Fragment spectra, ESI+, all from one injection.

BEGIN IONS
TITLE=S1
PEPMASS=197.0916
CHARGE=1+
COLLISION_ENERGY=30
68.0502 5 C4H6N+
70.0658 9 C4H8N+
72.0815 7 C4H10N+
81.0452 14 C4H5N2+
86.0605 5 C4H8NO+
87.0445 17 C4H7O2+
102.0375 7
104.0442 5
110.0602 16 C6H8NO+ loss of C3H5NO2
110.0714 4
120.0114 7
122.0713 26
123.0801 6 C8H11O+ loss of CH2N2O2
125.0709 8 C6H9N2O+ loss of C3H4O2
127.0865 6 C6H11N2O+ loss of C3H2O2
134.0962 5
136.0755 100 C8H10NO+ loss of CH3NO2
137.0787 8
148.0425 4
150.0492 5
151.0768 4
152.0705 7 C8H10NO2+ loss of CH3NO
152.0802 8
153.0655 4 C7H9N2O2+ loss of C2H4O
154.0860 37 C8H12NO2+ loss of HNCO
155.0895 5
162.0547 21 C9H8NO2+ loss of H2O + NH3
163.0751 7
167.0924 5
179.0812 18 C9H11N2O2+ loss of H2O
180.0651 10 C9H10NO3+ loss of NH3
180.0766 4
195.0765 6
195.0876 15
195.1125 19
197.0922 28 precursor
END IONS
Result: The ion is C9H13N2O3+. (p = 0.93). tR 4.5 min.

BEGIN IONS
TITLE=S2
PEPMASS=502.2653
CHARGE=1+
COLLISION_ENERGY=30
70.0658 17 C4H8N+
72.0814 80 C4H10N+
73.0848 5
74.0607 7 C3H8NO+
84.0813 25 C5H10N+
86.0969 16 C5H12N+
89.1078 14 C4H13N2+
115.0867 4 C5H11N2O+
116.0707 100 C5H10NO2+
117.0742 6
120.0808 60 C8H10N+
121.0842 5
129.1022 49 C6H13N2O+
132.1017 10 C6H14NO2+
139.0865 5 C7H11N2O+
166.0860 8 C9H12NO2+
209.1027 10
222.1234 40 C11H16N3O2+
223.1267 4
231.1487 20 C14H19N2O+
240.1338 64 C11H18N3O3+
241.1362 10
258.1078 5 C10H16N3O5+
263.1385 42 C14H19N2O3+
264.1417 7
268.0922 29 C11H14N3O5+
269.0959 9
286.1028 16 C11H16N3O6+
304.1650 14 C16H22N3O3+
339.1662 6 C15H23N4O5+
359.2068 27 C19H27N4O3+
360.2112 5
369.1913 54 C20H25N4O3+
370.1945 10
387.2018 68 C20H27N4O4+
388.2048 19
END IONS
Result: Ion C25H36N5O6+, likely [M+H]+ of C25H35N5O6; structure open. (p = 0.91). tR 4.5 min.
Chance of each structure for C25H35N5O6 [M+H]+: NCCCCC(NC(=O)C1CCC(=O)N1)C(=O)NC(Cc1ccccc1)C(=O)N1CCCC1C(=O)O (in silico) 0.20; not listed 0.80

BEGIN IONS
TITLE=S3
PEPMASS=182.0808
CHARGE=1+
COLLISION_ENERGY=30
70.0658 2
84.0449 6 C4H6NO+ loss of C5H6O2
91.0545 2
94.0655 4 C6H8N+ loss of C3H4O3
109.0763 3
110.0604 2
110.0715 9
110.9394 2
117.0474 2
118.0652 3
119.0492 17 C8H7O+ loss of CH5NO2
120.0114 2
120.0526 2
120.0808 2
123.0440 2
123.0805 3
127.0865 2
136.0505 4
136.0756 100 C8H10NO+ loss of CH2O2
137.0708 9
137.0789 9
138.0548 2
139.1228 4
140.0704 9 C7H10NO2+ loss of C2H2O
147.0439 2
155.0813 13
164.0343 2
164.0451 5
164.0703 3
164.0814 3
165.0544 11 C9H9O3+ loss of NH3
165.0656 22
180.0653 2
180.0770 2
180.1017 12
182.0809 27 precursor
END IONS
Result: The ion is C9H12NO3+. (p = 1.00). tR 4.5 min.
Chance of each structure for C9H11NO3 [M+H]+: o-Tyrosine, NC(Cc1ccccc1O)C(=O)O 0.30; Tyrosine, NC(Cc1ccc(O)cc1)C(=O)O 0.12; 3-Hydroxyphenylalanine, NC(Cc1cccc(O)c1)C(=O)O 0.07; not listed 0.51

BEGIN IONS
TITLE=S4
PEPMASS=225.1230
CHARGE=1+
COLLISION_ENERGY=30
70.0658 49 C4H8N+
84.0449 40 C4H6NO+
84.0813 36 C5H10N+
86.0969 30 C5H12N+
87.0446 14 C4H7O2+
110.0714 13
116.0707 50 C5H10NO2+
122.0714 36
131.0434 11
134.0963 69 C9H12N+ loss of C2H5NO3
137.1072 14 C8H13N2+ loss of C3H4O3
146.0711 44
161.1071 100 C10H13N2+ loss of CH2O2 + H2O
162.1103 12
165.0544 30 C9H9O3+ loss of C2H8N2
167.0926 11
178.0862 22 C10H12NO2+ loss of CH5NO
178.1336 16
179.0449 13
179.0928 18
179.1176 15 C10H15N2O+ loss of CH2O2
181.0970 41 C9H13N2O2+ loss of C2H4O
191.0818 12 C10H11N2O2+ loss of CH6O
195.0875 19
197.1033 11
197.1282 38 C10H17N2O2+ loss of CO
199.0860 12
206.0922 56
207.0872 15
208.0965 14
208.1077 13
209.0377 23
209.0918 57 C10H13N2O3+ loss of CH4
223.1074 21
223.1438 17
225.1228 87 precursor
END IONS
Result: Tentative composition C11H17N2O3+. (p = 0.77). tR 4.5 min.

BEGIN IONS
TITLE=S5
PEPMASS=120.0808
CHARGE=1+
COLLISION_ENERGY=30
72.0815 1
91.0546 1 C7H7+ loss of CH3N
93.0703 6 C7H9+ loss of HCN
103.0545 15 C8H7+ loss of NH3
104.0578 1
118.0652 1
118.0864 1
120.0809 100 precursor
END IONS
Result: The ion is C8H10N+. Possibly formed in the source. (p = 1.00). tR 4.5 min.

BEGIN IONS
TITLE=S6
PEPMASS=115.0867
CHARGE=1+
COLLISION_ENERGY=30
70.0658 100 C4H8N+ loss of CH3NO
71.0692 4
86.0717 1
87.0921 2
97.0764 7 C5H9N2+ loss of H2O
115.0867 34 precursor
END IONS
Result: The ion is C5H11N2O+. Likely class: Carboxylic acids and derivatives. (p = 1.00). tR 4.5 min.
Chance of each structure: 3-aminopiperidin-2-one, NC1CCCNC1=O as [M+H]+ 0.15; Ornithine, NCCCC(N)C(=O)O as [M+H-H2O]+ 0.15; prolinamide, NC(=O)C1CCCN1 as [M+H]+ 0.04; not listed 0.66

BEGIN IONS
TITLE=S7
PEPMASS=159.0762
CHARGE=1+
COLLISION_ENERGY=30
53.0394 8 C4H5+
60.0452 17 C2H6NO+ loss of C4H5NO2
70.0658 73 C4H8N+ loss of C2H3NO3
71.0692 4
72.0815 31 C4H10N+ loss of C2HNO3
74.0243 18 C2H4NO2+ loss of C4H7NO
84.0813 4 C5H10N+ loss of CHNO3
85.0401 13 C3H5N2O+ loss of C3H6O2
86.0605 6 C4H8NO+ loss of C2H3NO2
86.0969 4
87.0809 6 C5H11O+ loss of CN2O2
89.1078 4
95.0495 10
98.0604 11 C5H8NO+ loss of CH3NO2
105.0449 5 C6H5N2+ loss of 3 H2O
111.0554 4 C5H7N2O+ loss of CH4O2
112.0217 5
112.0758 12
112.1122 6
113.0711 100 C5H9N2O+ loss of CH2O2
113.1075 22
114.0373 15
114.0551 19 C5H8NO2+ loss of CH3NO
114.0744 5
114.0914 12
115.0867 96 C5H11N2O+ loss of CO2
116.0707 23 C5H10NO2+ loss of HNCO
116.0900 7
118.0863 8
131.0814 13 C5H11N2O2+ loss of CO
140.0704 47
141.0002 12
141.0656 31 C6H9N2O2+ loss of H2O
141.0736 4
157.0970 6
159.0762 94 precursor
END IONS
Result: Ion C6H11N2O3+, likely [M+H]+ of C6H10N2O3; structure open. (p = 0.85). tR 4.5 min.

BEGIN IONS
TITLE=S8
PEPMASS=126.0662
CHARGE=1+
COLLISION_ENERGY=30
56.0504 1
69.0706 2
70.0658 2
80.0501 2
81.0453 100 C4H5N2+ loss of CH3NO
81.0704 2
82.0423 1
82.0486 7
82.0656 6
83.0608 1
84.0449 3
84.0813 3
86.0605 1
86.0969 11
96.0640 2
96.0685 1
97.0764 2
98.0603 2
99.0556 3
108.0446 2
109.0398 50 C5H5N2O+ loss of NH3
109.0764 3
110.0432 3
110.0602 1
124.0394 1
124.0586 5
124.0757 2
124.0870 5
126.0661 79 precursor
END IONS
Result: Ion C5H8N3O+, likely [M+H]+ of C5H7N3O; structure open. (p = 0.96). tR 4.5 min.
Chance of each structure for C5H7N3O [M+H]+: 2-(1H-imidazol-5-yl)acetamide, NC(=O)Cc1cnc[nH]1 0.34; 1,2-dihydropyrazine-2-carboxamide, NC(=O)C1C=NC=CN1 0.09; not listed 0.57

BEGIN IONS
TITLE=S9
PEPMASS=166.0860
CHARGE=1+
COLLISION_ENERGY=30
103.0546 1 C8H7+ loss of CH5NO2
107.0494 1 C7H7O+ loss of C2H5NO
120.0808 100 C8H10N+ loss of CH2O2
121.0841 8
131.0491 3 C9H7O+ loss of H2O + NH3
149.0596 2 C9H9O2+ loss of NH3
166.0860 6 precursor
END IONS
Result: Level 2: Phenylalanine | C9H11NO2 | [M+H]+ | NC(Cc1ccccc1)C(=O)O. (Organic acids and derivatives / Carboxylic acids and derivatives). tR 4.6 min.

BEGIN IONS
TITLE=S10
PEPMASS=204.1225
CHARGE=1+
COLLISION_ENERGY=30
60.0452 56 C2H6NO+
70.0659 6 C4H8N+
72.0815 36 C4H10N+
84.0449 8 C4H6NO+
86.0605 4 C4H8NO+
88.0398 14 C3H6NO2+
98.0968 6 C6H12N+
99.0556 14
100.0219 8
102.0552 7 C4H8NO2+
104.0709 4
114.0915 8 C6H12NO+ loss of C3H6O3
115.0867 8
116.0982 6
118.0864 47 C5H12NO2+ loss of C4H6O2
126.0549 4
129.0481 9
132.0113 19
132.0654 5 C5H10NO3+ loss of C4H8O
140.1068 9 C8H14NO+ loss of CH2O2 + H2O
141.0657 10
141.1021 4
142.0320 6
144.1017 23 C7H14NO2+ loss of C2H4O2
146.0269 8
157.0429 41
157.0970 6
157.1334 6
158.0268 4
158.1174 100 C8H16NO2+ loss of CH2O2
159.0763 4
159.1127 40
159.1206 8
186.0217 15
187.1074 4
204.1227 17 precursor
END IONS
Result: The ion is C9H18NO4+. Likely class: Carboxylic acids and derivatives. (p = 0.99). tR 4.6 min.

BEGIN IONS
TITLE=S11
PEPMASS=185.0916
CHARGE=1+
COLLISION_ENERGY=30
70.0658 25 C4H8N+
72.0814 10 C4H10N+
84.0449 7 C4H6NO+
84.0812 5 C5H10N+
99.0556 15 C4H7N2O+ loss of C4H6O2
114.0552 4 C5H8NO2+ loss of C3H5NO
115.0867 22 C5H11N2O+ loss of C3H2O2
120.0114 8
125.0710 4 C6H9N2O+ loss of C2H4O2
127.0502 23 C5H7N2O2+ loss of C3H6O
128.0706 26 C6H10NO2+ loss of C2H3NO
136.0756 4
137.0709 7 C7H9N2O+ loss of CH4O2
137.0789 14
138.0371 6
139.0864 16 C7H11N2O+ loss of CH2O2
139.1229 5
140.0705 12 C7H10NO2+ loss of CH3NO
140.1432 7
141.1020 6 C7H13N2O+ loss of CO2
144.0654 4
144.0806 9
149.1178 4
155.0813 6 C7H11N2O2+ loss of CH2O
156.0806 5
157.0970 8 C7H13N2O2+ loss of CO
165.0657 10
167.0813 20 C8H11N2O2+ loss of H2O
168.0655 7 C8H10NO3+ loss of NH3
168.0804 24
169.0605 100 C7H9N2O3+ loss of CH4
169.0837 4
183.0772 6
183.0914 26
183.1126 4
185.0920 50 precursor
END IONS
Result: The ion is C8H13N2O3+. (p = 1.00). tR 4.6 min.

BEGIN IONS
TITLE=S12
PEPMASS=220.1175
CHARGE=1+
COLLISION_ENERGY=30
57.0708 19 C4H9+
60.0452 13 C2H6NO+
70.0658 12 C4H8N+
72.0451 9 C3H6NO+
72.0815 38 C4H10N+
74.0607 27 C3H8NO+
85.0653 10 C5H9O+
86.0605 14 C4H8NO+
88.0762 14 C4H10NO+
90.0554 100 C3H8NO2+
99.0445 16 C5H7O2+
112.0217 20
115.0868 15
116.0344 12 C4H6NO3+
116.0708 14 C5H10NO2+
119.0816 14
130.0650 11 C9H8N+ loss of H10O5
132.0113 19
146.0267 10
156.0476 40
158.0269 58
158.0597 16
174.0589 11
174.1124 20 C8H16NO3+ loss of CH2O2
175.0435 14
175.0864 72
176.0817 12
184.0427 12
184.0965 27 C9H14NO3+ loss of 2 H2O
186.0462 9
193.1082 41 C8H17O5+ loss of HCN
202.0532 32
202.1072 35 C9H16NO4+ loss of H2O
212.0338 12
218.1022 11
220.1179 41 precursor
END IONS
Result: Ion C9H18NO5+, likely [M+H]+ of C9H17NO5; structure open. (p = 0.94). tR 4.6 min.
Chance of each structure for C9H17NO5 [M+H]+: pantothenic acid, CC(C)(CO)C(O)C(=O)NCCC(=O)O 0.21; 2-[(2,4-dihydroxy-3,3-dimethylbutanoyl)amino]propanoic acid, CC(NC(=O)C(O)C(C)(C)CO)C(=O)O 0.05; not listed 0.74

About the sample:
Organism or sample type: Mus musculus gut microbiota
Instrument: Thermo Q Exactive Orbitrap
Study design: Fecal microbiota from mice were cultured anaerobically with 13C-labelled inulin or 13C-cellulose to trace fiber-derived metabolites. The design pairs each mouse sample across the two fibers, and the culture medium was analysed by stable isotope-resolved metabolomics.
Treatment: 13C-cellulose
Material: culture medium of fecal microbiota
Dose: 4 g/L
Method: HILIC positive mode
Time: 24 h
Title: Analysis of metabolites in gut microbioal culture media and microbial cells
